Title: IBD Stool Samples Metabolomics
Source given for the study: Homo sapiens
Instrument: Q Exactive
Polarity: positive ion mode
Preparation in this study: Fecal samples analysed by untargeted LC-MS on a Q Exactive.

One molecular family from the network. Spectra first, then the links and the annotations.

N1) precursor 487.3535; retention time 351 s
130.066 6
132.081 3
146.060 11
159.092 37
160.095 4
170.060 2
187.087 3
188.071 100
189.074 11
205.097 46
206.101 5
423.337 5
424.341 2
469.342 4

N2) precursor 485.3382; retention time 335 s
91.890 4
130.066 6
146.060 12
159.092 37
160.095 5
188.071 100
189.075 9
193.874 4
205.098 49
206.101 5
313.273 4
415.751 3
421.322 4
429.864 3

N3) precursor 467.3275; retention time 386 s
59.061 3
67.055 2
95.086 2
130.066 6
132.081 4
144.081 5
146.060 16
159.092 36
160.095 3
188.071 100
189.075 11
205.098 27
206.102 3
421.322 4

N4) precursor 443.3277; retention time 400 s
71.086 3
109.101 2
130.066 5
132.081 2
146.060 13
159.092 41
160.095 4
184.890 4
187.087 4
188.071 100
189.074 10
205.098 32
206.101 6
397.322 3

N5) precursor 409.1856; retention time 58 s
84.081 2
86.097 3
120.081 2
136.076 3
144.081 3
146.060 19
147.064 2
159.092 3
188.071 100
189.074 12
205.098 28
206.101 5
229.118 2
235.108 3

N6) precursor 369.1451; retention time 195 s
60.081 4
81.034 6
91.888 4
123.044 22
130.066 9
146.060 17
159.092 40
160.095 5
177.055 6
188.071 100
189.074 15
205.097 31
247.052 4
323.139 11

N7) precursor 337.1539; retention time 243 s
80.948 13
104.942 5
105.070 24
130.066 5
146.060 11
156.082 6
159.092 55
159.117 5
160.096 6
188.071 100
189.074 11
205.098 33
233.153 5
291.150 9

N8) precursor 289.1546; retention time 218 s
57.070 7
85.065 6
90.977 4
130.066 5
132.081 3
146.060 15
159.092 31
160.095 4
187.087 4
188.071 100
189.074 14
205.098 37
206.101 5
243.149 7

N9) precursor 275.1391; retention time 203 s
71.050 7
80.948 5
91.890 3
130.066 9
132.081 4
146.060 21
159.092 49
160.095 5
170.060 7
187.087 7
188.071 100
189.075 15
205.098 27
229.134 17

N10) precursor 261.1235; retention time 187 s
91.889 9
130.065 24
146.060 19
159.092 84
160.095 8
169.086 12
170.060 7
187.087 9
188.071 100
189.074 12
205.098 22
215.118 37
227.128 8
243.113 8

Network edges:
N4 to N1: +44.026, +C2H4O
N4 to N3: +24.000, +C2
N8 to N4: +154.173, +C11H22
N4 to N2: +42.010, +C2H2O
N9 to N1: +212.214, +C14H28O
N7 to N1: +150.200, +C9H26O
N10 to N3: +206.204, +C15H26
N8 to N5: +120.031, +C6H4N2O
N8 to N6: +79.990, +C4O2

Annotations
N4: Fragments: 205.098 C11H13N2O2+, 188.071 C11H10NO2+, 159.092 C10H11N2+. Neutral formula C27H42N2O3 ([M+H]+); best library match C16:0 N-Acyl Tryptophan, SMILES CCCCCCCCCCCCCCCC(=O)NC(Cc1c[nH]c2ccccc12)C(=O)O. The spectrum does not place double bonds or branches. Compound class: Carboxylic acids and derivatives.
N1: Peaks explained: 423.337 C28H43N2O+, 205.097 C11H13N2O2+, 188.071 C11H10NO2+, 159.092 C10H11N2+, 146.060 C9H8NO+, 130.066 C9H8N+. C29H47N2O4+; most likely C29H46N2O4 as [M+H]+. No structure assigned. Estimated probability 1.00.
N3: C29H43N2O3+; most likely C29H42N2O3 as [M+H]+. No structure assigned. Likely class: Carboxylic acids and derivatives.
N8: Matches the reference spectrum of Trp-C5:0. Formula C16H20N2O3, ion [M+H]+, structure CCCCC(=O)NC(Cc1c[nH]c2ccccc12)C(=O)O.
N2: C29H45N2O4+; most likely C29H44N2O4 as [M+H]+. No structure assigned. Likely class: Carboxylic acids and derivatives.
N9: Peaks explained: 205.098 C11H13N2O2+, 188.071 C11H10NO2+, 159.092 C10H11N2+. C15H19N2O3+; most likely C15H18N2O3 as [M+H]+. No structure assigned. Likely class: Carboxylic acids and derivatives. Estimated probability 0.99.
N7: Fragment formulas: 188.071 C11H10NO2+, 159.092 C10H11N2+. [M+H]+ of C20H20N2O3; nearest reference O=C(CCc1ccccc1)NC(Cc1c[nH]c2ccccc12)C(=O)O, or a close isomer.
N10: The ion is C14H17N2O3+. Likely class: Carboxylic acids and derivatives.
N5: Fragment formulas: 205.098 C11H13N2O2+, 188.071 C11H10NO2+, 146.060 C9H8NO+. The ion is C22H25N4O4+. Likely class: Indoles and derivatives. Estimated probability 0.99.
N6: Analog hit: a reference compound | O=C(CCc1ccccc1)NC(Cc1c[nH]c2ccccc12)C(=O)O | [M+H]+ | delta +31.9898 | +O2. So [M+H]+ of C20H20N2O5. The scaffold is a hypothesis.
